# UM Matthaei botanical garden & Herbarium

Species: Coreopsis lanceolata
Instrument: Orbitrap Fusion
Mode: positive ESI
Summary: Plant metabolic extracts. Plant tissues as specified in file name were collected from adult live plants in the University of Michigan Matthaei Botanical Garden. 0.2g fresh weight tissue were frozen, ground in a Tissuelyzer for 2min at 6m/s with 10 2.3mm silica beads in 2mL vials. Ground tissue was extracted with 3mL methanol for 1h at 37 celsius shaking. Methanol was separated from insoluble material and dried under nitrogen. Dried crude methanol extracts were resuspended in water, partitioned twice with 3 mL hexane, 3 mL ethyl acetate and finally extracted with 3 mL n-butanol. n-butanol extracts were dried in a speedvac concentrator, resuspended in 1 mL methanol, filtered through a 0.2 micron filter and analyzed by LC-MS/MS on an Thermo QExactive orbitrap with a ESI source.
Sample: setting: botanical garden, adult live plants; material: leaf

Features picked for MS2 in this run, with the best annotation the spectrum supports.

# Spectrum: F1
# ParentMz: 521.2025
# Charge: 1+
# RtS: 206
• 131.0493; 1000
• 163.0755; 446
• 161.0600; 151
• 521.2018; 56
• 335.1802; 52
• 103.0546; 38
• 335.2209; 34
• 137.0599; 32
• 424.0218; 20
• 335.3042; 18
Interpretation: Ion formula C26H33O11+; adduct and structure open. Confidence 1.00.
Peak formulas, by exact mass: 521.2018 = C26H33O11+ (precursor); 163.0755 = C10H11O2+; 161.0600 = C10H9O2+; 131.0493 = C9H7O+

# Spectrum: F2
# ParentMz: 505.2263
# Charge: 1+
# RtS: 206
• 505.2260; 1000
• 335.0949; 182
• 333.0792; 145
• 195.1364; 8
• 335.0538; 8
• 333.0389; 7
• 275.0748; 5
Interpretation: Ion formula C21H38NaO12+; adduct and structure open. Confidence 0.98.
Peak formulas, by exact mass: 505.2260 = C21H38NaO12+ (precursor); 335.0949 = C11H20NaO10+; 333.0792 = C11H18NaO10+; 195.1364 = C10H20NaO2+

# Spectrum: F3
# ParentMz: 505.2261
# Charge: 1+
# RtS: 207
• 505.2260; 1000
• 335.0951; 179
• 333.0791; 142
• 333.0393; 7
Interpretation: Ion formula C21H38NaO12+; adduct and structure open. Confidence 0.98.
Peak formulas, by exact mass: 505.2260 = C21H38NaO12+ (precursor); 335.0951 = C11H20NaO10+; 333.0791 = C11H18NaO10+

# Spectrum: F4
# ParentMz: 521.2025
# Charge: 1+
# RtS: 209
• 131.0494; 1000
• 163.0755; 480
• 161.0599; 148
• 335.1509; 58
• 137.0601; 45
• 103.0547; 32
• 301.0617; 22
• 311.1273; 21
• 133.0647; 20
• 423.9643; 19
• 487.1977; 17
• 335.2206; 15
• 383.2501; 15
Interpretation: Ion formula C26H33O11+; adduct and structure open. Confidence 1.00.
Peak formulas, by exact mass: 335.1509 = C18H23O6+; 163.0755 = C10H11O2+; 161.0599 = C10H9O2+; 137.0601 = C8H9O2+; 131.0494 = C9H7O+

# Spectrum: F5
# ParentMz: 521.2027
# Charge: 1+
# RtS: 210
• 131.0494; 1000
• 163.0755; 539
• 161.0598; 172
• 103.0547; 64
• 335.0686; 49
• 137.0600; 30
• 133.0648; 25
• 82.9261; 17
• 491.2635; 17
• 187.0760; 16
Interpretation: Ion formula C26H33O11+; adduct and structure open. Confidence 1.00.
Peak formulas, by exact mass: 163.0755 = C10H11O2+; 161.0598 = C10H9O2+; 131.0494 = C9H7O+; 103.0547 = C8H7+

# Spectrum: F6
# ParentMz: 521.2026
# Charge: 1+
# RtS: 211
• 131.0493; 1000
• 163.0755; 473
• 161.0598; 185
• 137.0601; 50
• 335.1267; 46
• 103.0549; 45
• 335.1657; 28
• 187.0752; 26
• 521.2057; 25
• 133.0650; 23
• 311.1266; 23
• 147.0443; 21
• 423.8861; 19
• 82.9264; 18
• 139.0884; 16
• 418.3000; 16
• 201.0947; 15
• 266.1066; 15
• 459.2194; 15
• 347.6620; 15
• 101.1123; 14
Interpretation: Ion formula C26H33O11+; adduct and structure open. Confidence 1.00.
Peak formulas, by exact mass: 521.2057 = C26H33O11+ (precursor); 163.0755 = C10H11O2+; 161.0598 = C10H9O2+; 137.0601 = C8H9O2+; 131.0493 = C9H7O+; 103.0549 = C8H7+

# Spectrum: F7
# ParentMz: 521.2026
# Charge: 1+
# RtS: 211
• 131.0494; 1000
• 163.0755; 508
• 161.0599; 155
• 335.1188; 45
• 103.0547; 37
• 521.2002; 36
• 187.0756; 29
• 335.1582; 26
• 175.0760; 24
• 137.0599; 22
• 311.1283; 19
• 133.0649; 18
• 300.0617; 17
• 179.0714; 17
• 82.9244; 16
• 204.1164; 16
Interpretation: Ion formula C26H33O11+; adduct and structure open. Confidence 1.00.
Peak formulas, by exact mass: 521.2002 = C26H33O11+ (precursor); 163.0755 = C10H11O2+; 161.0599 = C10H9O2+; 131.0494 = C9H7O+

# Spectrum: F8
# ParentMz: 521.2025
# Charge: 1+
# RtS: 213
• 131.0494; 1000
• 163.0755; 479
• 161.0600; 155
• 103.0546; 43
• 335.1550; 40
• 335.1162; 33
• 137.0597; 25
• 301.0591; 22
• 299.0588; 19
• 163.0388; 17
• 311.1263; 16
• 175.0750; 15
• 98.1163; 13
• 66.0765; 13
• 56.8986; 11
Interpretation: Ion formula C26H33O11+; adduct and structure open. Confidence 1.00.
Peak formulas, by exact mass: 163.0755 = C10H11O2+; 161.0600 = C10H9O2+; 131.0494 = C9H7O+; 103.0546 = C8H7+

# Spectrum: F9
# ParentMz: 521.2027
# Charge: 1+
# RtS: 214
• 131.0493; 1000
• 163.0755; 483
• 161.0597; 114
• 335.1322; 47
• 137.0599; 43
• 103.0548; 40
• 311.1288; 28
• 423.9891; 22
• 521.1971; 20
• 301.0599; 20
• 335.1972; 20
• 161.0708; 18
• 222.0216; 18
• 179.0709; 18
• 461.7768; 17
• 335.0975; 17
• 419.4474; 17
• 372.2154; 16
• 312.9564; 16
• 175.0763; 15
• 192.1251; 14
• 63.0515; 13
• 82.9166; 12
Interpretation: Ion formula C26H33O11+; adduct and structure open. Confidence 1.00.
Peak formulas, by exact mass: 521.1971 = C26H33O11+ (precursor); 163.0755 = C10H11O2+; 161.0597 = C10H9O2+; 137.0599 = C8H9O2+; 131.0493 = C9H7O+; 103.0548 = C8H7+

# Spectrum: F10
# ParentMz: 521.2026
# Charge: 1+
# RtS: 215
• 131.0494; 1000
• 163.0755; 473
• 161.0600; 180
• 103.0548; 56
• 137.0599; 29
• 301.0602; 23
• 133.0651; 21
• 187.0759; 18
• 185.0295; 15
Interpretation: Ion formula C26H33O11+; adduct and structure open. Confidence 1.00.
Peak formulas, by exact mass: 163.0755 = C10H11O2+; 161.0600 = C10H9O2+; 131.0494 = C9H7O+; 103.0548 = C8H7+

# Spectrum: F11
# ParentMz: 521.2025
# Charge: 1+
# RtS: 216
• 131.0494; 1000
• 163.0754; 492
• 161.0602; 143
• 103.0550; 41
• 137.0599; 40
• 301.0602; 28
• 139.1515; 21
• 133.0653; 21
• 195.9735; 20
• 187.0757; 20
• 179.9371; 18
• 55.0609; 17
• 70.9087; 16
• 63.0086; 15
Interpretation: Ion formula C26H33O11+; adduct and structure open. Confidence 1.00.
Peak formulas, by exact mass: 163.0754 = C10H11O2+; 161.0602 = C10H9O2+; 131.0494 = C9H7O+; 103.0550 = C8H7+

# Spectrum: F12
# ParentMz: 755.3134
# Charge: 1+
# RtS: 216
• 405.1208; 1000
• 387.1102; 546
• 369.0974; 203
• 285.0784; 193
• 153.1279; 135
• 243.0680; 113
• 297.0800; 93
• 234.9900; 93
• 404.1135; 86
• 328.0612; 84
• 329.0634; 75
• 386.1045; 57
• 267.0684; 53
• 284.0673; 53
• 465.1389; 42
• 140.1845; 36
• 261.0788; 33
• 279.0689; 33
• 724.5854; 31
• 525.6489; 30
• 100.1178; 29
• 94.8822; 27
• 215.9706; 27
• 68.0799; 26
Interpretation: Not annotated.

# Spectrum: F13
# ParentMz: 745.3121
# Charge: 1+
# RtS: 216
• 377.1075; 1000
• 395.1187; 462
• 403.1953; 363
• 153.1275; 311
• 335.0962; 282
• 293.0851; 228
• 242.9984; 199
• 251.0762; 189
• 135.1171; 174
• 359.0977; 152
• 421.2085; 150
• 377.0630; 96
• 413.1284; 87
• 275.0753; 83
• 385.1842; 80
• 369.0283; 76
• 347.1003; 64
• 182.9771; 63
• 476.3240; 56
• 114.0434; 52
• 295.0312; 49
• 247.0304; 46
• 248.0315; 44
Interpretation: Level 4: C25H54N4O19P+.
Peak formulas, by exact mass: 242.9984 = C5H7O11+; 182.9771 = C3H3O9+; 135.1171 = C10H15+

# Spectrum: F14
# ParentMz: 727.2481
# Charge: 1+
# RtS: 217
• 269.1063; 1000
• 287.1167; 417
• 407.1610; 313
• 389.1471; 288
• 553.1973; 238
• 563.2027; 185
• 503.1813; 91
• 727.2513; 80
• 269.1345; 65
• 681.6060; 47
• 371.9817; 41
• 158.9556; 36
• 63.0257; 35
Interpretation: No confident match or formula.

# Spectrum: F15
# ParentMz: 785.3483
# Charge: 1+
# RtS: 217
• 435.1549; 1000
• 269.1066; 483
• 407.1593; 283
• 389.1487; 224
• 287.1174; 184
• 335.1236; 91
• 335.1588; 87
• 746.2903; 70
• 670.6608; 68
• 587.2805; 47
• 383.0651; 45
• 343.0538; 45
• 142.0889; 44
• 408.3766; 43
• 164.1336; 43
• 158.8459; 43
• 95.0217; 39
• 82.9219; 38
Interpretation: No annotation.

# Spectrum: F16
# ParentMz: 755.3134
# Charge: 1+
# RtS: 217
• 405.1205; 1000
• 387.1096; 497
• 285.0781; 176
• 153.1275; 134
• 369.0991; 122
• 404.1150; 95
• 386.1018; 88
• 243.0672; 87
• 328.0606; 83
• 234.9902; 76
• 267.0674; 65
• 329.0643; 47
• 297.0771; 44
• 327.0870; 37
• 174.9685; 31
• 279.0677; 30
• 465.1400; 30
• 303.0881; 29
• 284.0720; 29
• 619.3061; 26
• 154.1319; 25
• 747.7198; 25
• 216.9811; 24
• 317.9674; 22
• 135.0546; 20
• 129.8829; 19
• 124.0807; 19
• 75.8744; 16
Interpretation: Not annotated.

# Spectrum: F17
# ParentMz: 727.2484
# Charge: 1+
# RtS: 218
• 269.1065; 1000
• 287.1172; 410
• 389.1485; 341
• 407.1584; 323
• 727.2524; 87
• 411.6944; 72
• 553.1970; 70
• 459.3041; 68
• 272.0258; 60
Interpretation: Unassigned.

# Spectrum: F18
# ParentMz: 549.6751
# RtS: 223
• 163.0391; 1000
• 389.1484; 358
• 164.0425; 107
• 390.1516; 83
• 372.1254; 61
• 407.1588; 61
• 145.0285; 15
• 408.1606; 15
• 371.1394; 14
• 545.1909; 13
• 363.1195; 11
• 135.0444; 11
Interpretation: Not annotated.

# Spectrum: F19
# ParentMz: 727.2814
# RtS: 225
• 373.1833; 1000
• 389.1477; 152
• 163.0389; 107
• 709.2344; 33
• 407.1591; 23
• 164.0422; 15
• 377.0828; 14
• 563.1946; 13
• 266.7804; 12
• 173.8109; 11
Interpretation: No annotation.

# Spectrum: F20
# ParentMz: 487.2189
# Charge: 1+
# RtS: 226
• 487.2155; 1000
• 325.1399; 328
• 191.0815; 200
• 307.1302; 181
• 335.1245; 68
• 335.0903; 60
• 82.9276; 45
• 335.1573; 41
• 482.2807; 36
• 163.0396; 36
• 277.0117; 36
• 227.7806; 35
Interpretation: Unknown.

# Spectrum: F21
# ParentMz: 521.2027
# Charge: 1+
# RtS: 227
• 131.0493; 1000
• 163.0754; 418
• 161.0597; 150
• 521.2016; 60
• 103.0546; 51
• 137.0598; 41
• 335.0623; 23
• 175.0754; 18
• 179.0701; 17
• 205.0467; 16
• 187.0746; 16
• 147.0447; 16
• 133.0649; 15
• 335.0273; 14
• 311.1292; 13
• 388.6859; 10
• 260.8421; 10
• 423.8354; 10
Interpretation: Ion formula C26H33O11+; adduct and structure open. Confidence 1.00.
Peak formulas, by exact mass: 521.2016 = C26H33O11+ (precursor); 163.0754 = C10H11O2+; 161.0597 = C10H9O2+; 137.0598 = C8H9O2+; 131.0493 = C9H7O+; 103.0546 = C8H7+

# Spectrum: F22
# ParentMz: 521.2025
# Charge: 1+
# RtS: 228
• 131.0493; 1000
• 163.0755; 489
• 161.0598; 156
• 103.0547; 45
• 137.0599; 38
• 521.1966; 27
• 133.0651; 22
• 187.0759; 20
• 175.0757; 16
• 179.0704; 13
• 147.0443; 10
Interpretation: Ion formula C26H33O11+; adduct and structure open. Confidence 1.00.
Peak formulas, by exact mass: 521.1966 = C26H33O11+ (precursor); 163.0755 = C10H11O2+; 161.0598 = C10H9O2+; 131.0493 = C9H7O+; 103.0547 = C8H7+
